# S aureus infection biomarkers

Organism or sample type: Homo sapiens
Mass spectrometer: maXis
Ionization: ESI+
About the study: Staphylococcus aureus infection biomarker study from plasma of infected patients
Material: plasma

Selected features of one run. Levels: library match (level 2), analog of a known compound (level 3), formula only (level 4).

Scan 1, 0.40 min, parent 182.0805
91.0523:100;119.0484:82 <C8H7O+ (loss of CH5NO2)>;95.0496:39 <C6H7O+ (*c1ccc(O)cc1)>;136.0752:38 <C8H10NO+ tyrosine immonium>;123.0441:35 <C7H7O2+ (loss of C2H5NO)>;107.0478:23 <C7H7O+ hydroxybenzyl>;147.0401:12;148.0414:12;109.0642:9;119.0252:9;120.0502:7;130.9553:5;122.0234:5;138.0838:5
Assignment: C9H11NO3, seen as [M+H]+. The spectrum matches Tyrosine, NC(Cc1ccc(O)cc1)C(=O)O (MSI level 2). Class: Carboxylic acids and derivatives.

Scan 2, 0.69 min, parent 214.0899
136.0746:100 <C8H10NO+ (loss of C2H6OS)>;150.0908:22 <C9H12NO+ (loss of CH4OS)>;151.0982:18 <C9H13NO+•>;121.0859:11;120.0807:10 <C8H10N+ (loss of C2H6O2S)>;137.0775:8;122.0967:5 <C8H12N+ (loss of C2H4O2S)>;108.0780:4
Assignment: Likely formula C10H15NO2S ([M+H]+, ion C10H16NO2S+). Class: Pyridines and derivatives. (p = 0.97).
Structure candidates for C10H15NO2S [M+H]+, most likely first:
4-methoxy-3,5-dimethyl-2-(methylsulfinylmethyl)pyridine, COc1c(C)cnc(CS(C)=O)c1C 36%
none of these 64%

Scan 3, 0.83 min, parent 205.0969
118.0639:100 <C8H8N+ (*c1c[nH]c2ccccc12)>;146.0589:67 <C9H8NO+ (loss of C2H5NO)>;143.0716:54 <C10H9N+•>;144.0788:39;132.0793:27 <C9H10N+ (*Cc1c[nH]c2ccccc12)>;142.0638:23 <C10H8N+ (loss of CH5NO2)>;115.0532:23 <C9H7+ (loss of C2H6N2O2)>;170.0591:17 <C11H8NO+ (loss of H2O + NH3)>;117.0560:17 <C8H7N+•>;130.0637:16 <C9H8N+ indolylmethyl (quinolinium)>;159.0907:11 <C10H11N2+ tryptophan immonium>;119.0658:8;91.0538:8 <C7H7+>;188.0691:7 <C11H10NO2+ (loss of NH3)>;147.0623:7;116.0577:5;145.0793:5
Assignment: Tryptophan, C11H12N2O2, [M+H]+, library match (level 2). SMILES NC(Cc1c[nH]c2ccccc12)C(=O)O. Belongs to Organoheterocyclic compounds > Indoles and derivatives.

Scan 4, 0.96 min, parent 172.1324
95.0846:100 <C7H11+ (loss of C2H7NO2)>;137.0955:65 <C9H13O+ (loss of H2O + NH3)>;91.0533:59 <C7H7+ (loss of C2H11NO2)>;154.1223:46 <C9H16NO+ (loss of H2O)>;119.0848:44 <C9H11+ (loss of 2 H2O + NH3)>;109.1006:40 <C8H13+ (loss of CH5NO2)>;93.0696:31 <C7H9+ (loss of C2H9NO2)>;136.1113:21 <C9H14N+ (loss of 2 H2O)>;110.0963:17 <C7H12N+ (loss of C2H6O2)>;96.0877:11;155.1243:9;138.0982:8;117.0695:7;126.1279:6 <C8H16N+ (loss of CH2O2)>;120.0878:5;92.0576:4
Assignment: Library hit: gabapentin; C9H17NO2; [M+H]+; NCC1(CC(=O)O)CCCCC1. Class: Organic acids and derivatives > Carboxylic acids and derivatives.

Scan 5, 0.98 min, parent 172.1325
95.0847:100 <C7H11+ (loss of C2H7NO2)>;91.0538:59 <C7H7+ (loss of C2H11NO2)>;137.0951:48 <C9H13O+ (loss of H2O + NH3)>;109.1004:43 <C8H13+ (loss of CH5NO2)>;154.1223:41 <C9H16NO+ (loss of H2O)>;119.0846:32 <C9H11+ (loss of 2 H2O + NH3)>;93.0690:27 <C7H9+ (loss of C2H9NO2)>;136.1118:19 <C9H14N+ (loss of 2 H2O)>;110.0961:12 <C7H12N+ (loss of C2H6O2)>;96.0881:11;138.0992:7;117.0694:5;92.0573:5;126.1268:4 <C8H16N+ (loss of CH2O2)>
Assignment: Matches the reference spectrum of gabapentin. Formula C9H17NO2, ion [M+H]+, structure NCC1(CC(=O)O)CCCCC1.

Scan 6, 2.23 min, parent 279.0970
215.0810:100 <C12H11N2O2+ (loss of CH2O2 + H2O)>;187.0868:26 <C11H11N2O+ (loss of C2H4O4)>;243.0748:26 <C13H11N2O3+ (loss of 2 H2O)>;162.0536:24 <C9H8NO2+>;134.0584:14;216.0863:11;106.0630:5
Assignment: Likely formula C13H14N2O5 ([M+H]+, ion C13H15N2O5+). (p = 0.85)

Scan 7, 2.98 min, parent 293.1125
215.0815:100 <C12H11N2O2+ (loss of C2H6O3)>;187.0848:31 <C11H11N2O+>;134.0601:31 <C8H8NO+>;243.0750:23 <C13H11N2O3+ (loss of CH6O2)>;216.0820:14;159.0888:9;162.0552:9 <C9H8NO2+>;215.0231:7;106.0627:7;188.0889:5;247.1075:5 <C13H15N2O3+ (loss of CH2O2)>;244.0813:4;174.0827:4;153.0148:4
Assignment: Likely formula C14H16N2O5 ([M+H]+, ion C14H17N2O5+). (p = 0.87)

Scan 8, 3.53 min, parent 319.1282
241.0960:100 <C14H13N2O2+ (loss of C2H6O3)>;255.1102:58 <C15H15N2O2+ (loss of CH2O2 + H2O)>;226.0728:34 <C13H10N2O2+•>;283.1066:34 <C16H15N2O3+ (loss of 2 H2O)>;256.0974:33;213.0995:25 <C10H15NO4+•>;242.1029:20 <C14H14N2O2+•>;212.0951:18;227.1173:18 <C14H15N2O+ (loss of C2H4O4)>;240.0850:17 <C11H14NO5+ (loss of C5H5N)>;227.0803:13 <C13H11N2O2+ (loss of C3H8O3)>;198.0835:12;223.0867:11 <C14H11N2O+ (loss of C2H8O4)>;228.0932:10;284.1098:10;192.0658:8 <C10H10NO3+>;211.0912:8;239.0789:8 <C14H11N2O2+ (loss of C2H8O3)>
Assignment: Likely formula C16H18N2O5 ([M+H]+, ion C16H19N2O5+). (p = 0.90).
Structure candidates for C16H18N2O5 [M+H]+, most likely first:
C=CC1=C(C)C(O)(C=C2NC(=O)C(CCC(=O)O)=C2C)NC1=O 9%
C=CC1=C(C)C(=O)NC1(O)C=C1NC(=O)C(CCC(=O)O)=C1C 8%
C=CC1=C(C)C(=O)NC1=CC1(O)NC(=O)C(CCC(=O)O)=C1C 5%
none of these 78%

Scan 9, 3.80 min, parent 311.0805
156.0759:100 <C6H10N3O2+>;108.0435:37 <C6H6NO+>;156.0108:29 <C6H6NO2S+>;311.0795:15 <precursor>;154.0605:15 <C6H8N3O2+>;173.0588:11;245.1024:11 <C12H13N4O2+ (loss of H2O2S)>;218.0226:10 <C6H8N3O4S+ (loss of C6H7N)>;157.0796:9;230.0806:8;141.0518:8;92.0483:7 <C6H6N+>;155.0686:5;127.0493:4 <C5H7N2O2+>;225.1004:4
Assignment: Composition C12H15N4O4S+; not identified further. Class: Benzene and substituted derivatives. (p = 1.00)

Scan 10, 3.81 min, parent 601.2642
301.1180:100 <C16H17N2O4+>;255.1118:97 <C15H15N2O2+>;301.1521:54 <C17H21N2O3+>;285.1233:46 <C16H17N2O3+>;299.1387:28 <C17H19N2O3+>;300.1457:21 <C17H20N2O3+•>;302.1206:16;283.1060:16 <C16H15N2O3+>;256.1204:14 <C15H16N2O2+•>;227.1168:11 <C14H15N2O+>;225.1021:10 <C14H13N2O+>;286.1278:10;302.1489:9 <C16H20N3O3+>;281.1267:8 <C17H17N2O2+>;601.2593:8 <precursor>;224.1036:8;411.1550:7;284.1292:7
Assignment: Likely formula C33H36N4O7 ([M+H]+, ion C33H37N4O7+). Class: Tetrapyrroles and derivatives. (p = 0.95)

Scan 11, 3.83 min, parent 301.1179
241.0955:100 <C14H13N2O2+ (loss of C2H4O2)>;226.0722:71 <C13H10N2O2+•>;213.1023:57 <C13H13N2O+ (loss of C3H4O3)>;240.0871:40 <C14H12N2O2+•>;198.0787:33 <C12H10N2O+•>;255.1111:26 <C15H15N2O2+ (loss of CH2O2)>;212.0951:25;227.1179:23 <C14H15N2O+ (loss of C2H2O3)>;225.0669:19;211.0873:16;197.0735:15;227.0773:15;242.0998:13;199.0864:10 <C12H11N2O+>;229.0961:9 <C13H13N2O2+ (loss of C3H4O2)>;185.1058:8 <C12H13N2+>;210.0896:8 <C14H12NO+ (loss of C2H5NO3)>;182.0963:7 <C13H12N+>
Assignment: Composition C16H17N2O4+; not identified further. (p = 0.91)

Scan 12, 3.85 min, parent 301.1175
241.0966:100 <C14H13N2O2+ (loss of C2H4O2)>;226.0736:80 <C13H10N2O2+•>;213.1016:54 <C13H13N2O+ (loss of C3H4O3)>;212.0946:40 <C13H12N2O+•>;240.0887:36 <C14H12N2O2+•>;198.0784:34 <C12H10N2O+•>;255.1134:26;227.1162:24 <C14H15N2O+ (loss of C2H2O3)>;197.0726:23;225.0665:23;242.0994:16;227.0791:13;211.0850:13 <C13H11N2O+ (loss of C3H6O3)>;229.0952:12 <C13H13N2O2+ (loss of C3H4O2)>;225.1019:11 <C14H13N2O+ (loss of C2H4O3)>;239.0803:10 <C14H11N2O2+ (loss of C2H6O2)>;199.1223:9 <C13H15N2+>;185.1068:9 <C12H13N2+>
Assignment: Composition C16H17N2O4+; not identified further. (p = 0.91)

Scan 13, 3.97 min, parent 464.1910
203.0681:100 <C12H11O3+>;288.1558:48;204.0766:17 <C12H12O3+•>;289.1625:10 <C14H25O6+>;341.2133:9;152.1039:7;137.0519:6;299.1378:5;175.0742:5 <C11H11O2+>;375.0856:4
Assignment: Composition C23H30NO9+; not identified further. Class: Organooxygen compounds. (p = 0.99)

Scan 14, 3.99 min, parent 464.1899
203.0702:100 <C12H11O3+>;288.1587:46 <C17H22NO3+>;204.0737:12;137.0585:12 <C8H9O2+>;289.1664:10 <C17H23NO3+•>;175.0762:6;187.1122:5
Assignment: Likely formula C23H29NO9 ([M+H]+, ion C23H30NO9+). Class: Organooxygen compounds. (p = 0.95).
Structure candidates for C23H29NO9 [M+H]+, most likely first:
COc1cc(C=CC=CC(=O)N2CCCCC2)ccc1OC1OC(C(=O)O)C(O)C(O)C1O (in silico) 22%
none of these 78%

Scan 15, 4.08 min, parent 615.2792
255.1119:100 <C15H15N2O2+>;315.1319:54 <C17H19N2O4+>;301.1521:35 <C17H21N2O3+>;285.1230:33 <C16H17N2O3+>;283.1080:21 <C16H15N2O3+>;300.1454:17 <C17H20N2O3+•>;299.1380:16 <C17H19N2O3+>;256.1138:15;316.1364:13;224.1055:13 <C15H14NO+>;225.1035:11;393.1451:9;284.1214:9 <C12H18N3O5+>;227.1206:9;425.1733:8 <C28H25O4+>;267.1123:8 <C16H15N2O2+>;615.2819:7 <precursor>;286.1261:6
Assignment: Likely formula C34H38N4O7 ([M+H]+, ion C34H39N4O7+). (p = 0.95)

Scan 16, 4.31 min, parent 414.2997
321.2567:100 <C24H33+ (loss of C2H7NO3)>;339.2675:82 <C24H35O+ (loss of C2H5NO2)>;215.1786:70 <C16H23+>;159.1164:64 <C12H15+>;147.1158:64 <C11H15+>;201.1631:63 <C15H21+>;161.1324:62 <C12H17+>;145.1005:59 <C11H13+>;213.1634:54 <C16H21+>;133.1001:52 <C10H13+>;177.1267:50 <C12H17O+>;149.1316:49 <C11H17+>;135.1159:48 <C10H15+>;199.1474:48 <C15H19+>;107.0848:47 <C8H11+>;175.1475:46 <C13H19+>;187.1467:45 <C14H19+>;414.2998:39 <precursor>
Assignment: Composition C26H40NO3+; not identified further. Class: Steroids and steroid derivatives. May be an in-source fragment. (p = 1.00)

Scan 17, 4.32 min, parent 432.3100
339.2682:100 <C24H35O+ (loss of C2H7NO3)>;321.2563:96 <C24H33+>;147.1165:84 <C11H15+>;159.1163:77 <C12H15+>;213.1641:69 <C16H21+>;173.1320:61 <C13H17+>;177.1263:57 <C12H17O+>;201.1628:53 <C15H21+>;175.1471:50 <C13H19+>;107.0856:49 <C8H11+>;161.1312:49 <C12H17+>;149.1311:48 <C11H17+>;145.1001:48 <C11H13+>;227.1773:47 <C17H23+>;199.1459:47;133.1011:43 <C10H13+>;414.2991:42 <C26H40NO3+ (loss of H2O)>;158.0800:40 <C7H12NO3+>
Assignment: Composition C26H42NO4+; not identified further. Class: Steroids and steroid derivatives. (p = 1.00)

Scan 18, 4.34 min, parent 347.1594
241.0961:100 <C14H13N2O2+>;255.1119:55 <C15H15N2O2+ (loss of C3H8O3)>;283.1067:35 <C16H15N2O3+ (loss of C2H8O2)>;226.0732:35 <C13H10N2O2+•>;240.0887:24 <C14H12N2O2+•>;213.1015:20 <C13H13N2O+>;227.1174:19 <C14H15N2O+>;242.1000:14;229.0963:13 <C13H13N2O2+>;227.0791:10;256.1154:10;212.0956:8;198.0810:7;210.0914:6 <C14H12NO+>;284.1104:6;225.0655:5;268.0830:4
Assignment: Likely formula C18H22N2O5 ([M+H]+, ion C18H23N2O5+). (p = 0.95)

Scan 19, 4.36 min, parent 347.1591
241.0962:100 <C14H13N2O2+>;226.0735:39 <C13H10N2O2+•>;255.1121:38 <C15H15N2O2+ (loss of C3H8O3)>;213.1020:27 <C13H13N2O+>;283.1070:23 <C16H15N2O3+ (loss of C2H8O2)>;240.0889:21 <C14H12N2O2+•>;227.1173:15 <C14H15N2O+>;242.0999:14;229.0961:12 <C13H13N2O2+>;212.0953:8;227.0792:7;256.1146:7;198.0796:7;225.0657:5;214.1048:5;210.0928:5;284.1107:5
Assignment: Likely formula C18H22N2O5 ([M+H]+, ion C18H23N2O5+). (p = 0.95)

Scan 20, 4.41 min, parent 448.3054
337.2527:100 <C24H33O+>;199.1483:45 <C15H19+>;213.1636:42 <C16H21+>;412.2871:41;319.2418:37 <C24H31+>;157.1015:33;159.1171:32 <C12H15+>;355.2597:31 <C24H35O2+ (loss of C2H7NO3)>;147.1172:27 <C11H15+>;145.1006:26 <C11H13+>;211.1478:23 <C16H19+>;187.1474:21 <C14H19+>;161.1297:19;105.0696:19 <C8H9+>;119.0877:19;338.2585:19;121.1021:18;227.1392:18
Assignment: Composition C26H42NO5+; not identified further. Class: Steroids and steroid derivatives. (p = 1.00)

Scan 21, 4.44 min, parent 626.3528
414.2995:100 <C26H40NO3+>;339.2682:47 <C24H35O+>;415.3034:33;321.2569:24 <C24H33+>;201.1622:19 <C15H21+>;623.0336:19;215.1789:13 <C16H23+>;340.2708:12;158.0812:12;255.1107:11;175.1469:11 <C13H19+>;161.1312:10 <C12H17+>;149.1333:8;238.1429:8 <C13H20NO3+>;189.1632:7 <C14H21+>;252.1588:7 <C14H22NO3+>;322.2590:7;624.0383:6
Assignment: Level 3: related to the [M+H]+ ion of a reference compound, CC(CCC(=O)O)C1CCC2C3CCC4CC(OC5OC(C(=O)O)C(O)C(O)C5O)CCC4(C)C3CC(O)C12C, with +C2H3NO (+57.0215 Da). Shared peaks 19, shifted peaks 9. That gives C32H51NO11 ([M+H]+). The formula is firmer than the structure.

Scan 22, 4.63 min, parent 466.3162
337.2524:100 <C24H33O+>;412.2843:61 <C26H38NO3+ (loss of 3 H2O)>;319.2393:60 <C24H31+>;355.2629:48 <C24H35O2+>;161.1316:47 <C12H17+>;159.1151:42 <C12H15+>;147.1168:33 <C11H15+>;199.1493:31;430.2931:30 <C26H40NO4+ (loss of 2 H2O)>;338.2563:26;213.1617:23 <C16H21+>;185.1325:23 <C14H17+>;175.1100:19 <C12H15O+>;211.1476:19 <C16H19+>;173.1321:19 <C13H17+>;175.1490:17;158.0798:15 <C7H12NO3+ (*C(C)CCC(=O)NCC(=O)O)>;237.1617:15 <C18H21+>
Assignment: C26H43NO6, seen as [M+H]+. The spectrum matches glycohyocholic acid, CC(CCC(=O)NCC(=O)O)C1CCC2C3C(O)C(O)C4CC(O)CCC4(C)C3CCC12C (MSI level 2).

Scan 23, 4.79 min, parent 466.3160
337.2528:100 <C24H33O+>;412.2847:88 <C26H38NO3+ (loss of 3 H2O)>;227.1431:54 <C16H19O+>;319.2417:53 <C24H31+>;209.1324:48 <C16H17+>;213.1631:42 <C16H21+>;199.1477:30 <C15H19+>;158.0817:29;227.1788:26 <C17H23+>;413.2883:24;338.2550:21;159.1163:18 <C12H15+>;211.1473:18 <C16H19+>;185.1317:16 <C14H17+>;157.1010:15 <C12H13+>;320.2462:15;225.1630:15 <C17H21+>;241.1950:14 <C18H25+>
Assignment: [M+H]+, C26H43NO6, CC(CCC(=O)NCC(=O)O)C1CCC2C3C(O)CC4CC(O)CCC4(C)C3CC(O)C12C, glycocholic acid [level 2]. Belongs to Steroids and steroid derivatives.

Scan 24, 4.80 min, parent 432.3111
201.1629:100 <C15H21+>;213.1631:74 <C16H21+>;414.2975:70 <C26H40NO3+ (loss of H2O)>;158.0810:62 <C7H12NO3+>;339.2707:61;215.1782:61 <C16H23+>;321.2571:54 <C24H33+>;159.1164:48 <C12H15+>;147.1152:47 <C11H15+>;175.1490:46;145.0999:45 <C11H13+>;185.1337:42;199.1480:41 <C15H19+>;177.1256:41 <C12H17O+>;211.1494:40;133.1011:39 <C10H13+>;161.1321:38 <C12H17+>;149.1300:36
Assignment: Composition C26H42NO4+; not identified further. May be an in-source fragment. (p = 1.00)

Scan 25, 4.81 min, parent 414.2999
201.1634:100 <C15H21+>;161.1325:62 <C12H17+>;215.1787:61 <C16H23+>;321.2562:49 <C24H33+ (loss of C2H7NO3)>;339.2659:49 <C24H35O+ (loss of C2H5NO2)>;147.1172:41;159.1167:41 <C12H15+>;177.1260:41 <C12H17O+>;213.1642:41 <C16H21+>;175.1483:40 <C13H19+>;133.1010:40 <C10H13+>;109.0999:39 <C8H13+>;414.2972:37 <precursor>;145.1003:33 <C11H13+>;211.1462:32 <C16H19+>;227.1824:32;187.1492:30;135.1151:28
Assignment: Composition C26H40NO3+; not identified further. Class: Steroids and steroid derivatives. May be an in-source fragment. (p = 1.00)

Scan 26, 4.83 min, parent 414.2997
201.1631:100 <C15H21+>;215.1782:94 <C16H23+>;339.2680:61 <C24H35O+ (loss of C2H5NO2)>;147.1162:55 <C11H15+>;133.0999:46 <C10H13+>;177.1270:46 <C12H17O+>;161.1321:45 <C12H17+>;321.2564:45 <C24H33+ (loss of C2H7NO3)>;159.1158:43 <C12H15+>;414.2985:39 <precursor>;175.1472:38 <C13H19+>;135.1160:36 <C10H15+>;145.0999:35 <C11H13+>;121.0998:32 <C9H13+>;213.1628:32 <C16H21+>;158.0802:31 <C7H12NO3+>;187.1468:29 <C14H19+>;189.1619:28 <C14H21+>
Assignment: Composition C26H40NO3+; not identified further. May be an in-source fragment. (p = 1.00)

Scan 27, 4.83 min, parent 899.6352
414.2999:100 <C26H40NO3+>;415.3031:28;432.3106:12 <C26H42NO4+>;339.2676:11 <C24H35O+>;450.3214:6 <C26H44NO5+>;321.2569:4 <C24H33+>
Assignment: Composition C52H87N2O10+; not identified further. Class: Steroids and steroid derivatives. (p = 1.00).
Structure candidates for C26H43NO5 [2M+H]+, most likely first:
Glycoursodeoxycholic acid, CC(CCC(=O)NCC(=O)O)C1CCC2C3C(O)CC4CC(O)CCC4(C)C3CCC12C 30%
glycodeoxycholic acid, CC(CCC(=O)NCC(=O)O)C1CCC2C3CCC4CC(O)CCC4(C)C3CC(O)C12C 6%
Glycohyodeoxycholic acid, CC(CCC(=O)NCC(=O)O)C1CCC2C3CC(O)C4CC(O)CCC4(C)C3CCC12C 5%
none of these 59%

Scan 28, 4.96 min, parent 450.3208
339.2648:100 <C24H35O+>;201.1618:65 <C15H21+>;321.2572:59 <C24H33+>;215.1799:51 <C16H23+>;414.3004:45 <C26H40NO3+ (loss of 2 H2O)>;175.1485:42 <C13H19+>;147.1181:38;161.1322:35 <C12H17+>;213.1622:33 <C16H21+>;340.2731:31;177.1284:30;158.0776:30;149.1309:28 <C11H17+>;159.1160:27 <C12H15+>;229.1927:26;211.1489:25;227.1821:25;187.1464:24 <C14H19+>
Assignment: C26H43NO5, seen as [M+H]+. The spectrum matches Glycoursodeoxycholic acid, CC(CCC(=O)NCC(=O)O)C1CCC2C3C(O)CC4CC(O)CCC4(C)C3CCC12C (MSI level 2). Alternative with the same formula: glycodeoxycholic acid (CC(CCC(=O)NCC(=O)O)C1CCC2C3CCC4CC(O)CCC4(C)C3CC(O)C12C).

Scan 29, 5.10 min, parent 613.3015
313.1540:100 <C18H21N2O3+>;299.1371:46 <C17H19N2O3+>;314.1579:18;285.1238:14 <C16H17N2O3+>;596.2737:14 <C35H38N3O6+ (loss of NH3)>;300.1458:11 <C17H20N2O3+•>;296.1269:9 <C18H18NO3+>;267.1141:8 <C21H15+>;490.2092:8;255.1155:7 <C20H15+>;613.2966:7 <precursor>;597.2781:6;301.1545:6 <C17H21N2O3+>;243.1120:5 <C14H15N2O2+>;315.1675:5 <C18H23N2O3+>;227.1179:5 <C14H15N2O+>;297.1292:5;271.1467:5 <C21H19+>
Assignment: Likely formula C35H40N4O6 ([M+H]+, ion C35H41N4O6+). (p = 0.94).
Structure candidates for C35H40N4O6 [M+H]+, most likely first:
C=CC1=C(C)C(=Cc2[nH]c(CC3N=C(C=C4NC(=O)C(C)=C4C=C)C(C)=C3CCC(=O)OC)c(CCC(=O)OC)c2C)NC1=O (in silico) 13%
none of these 87%
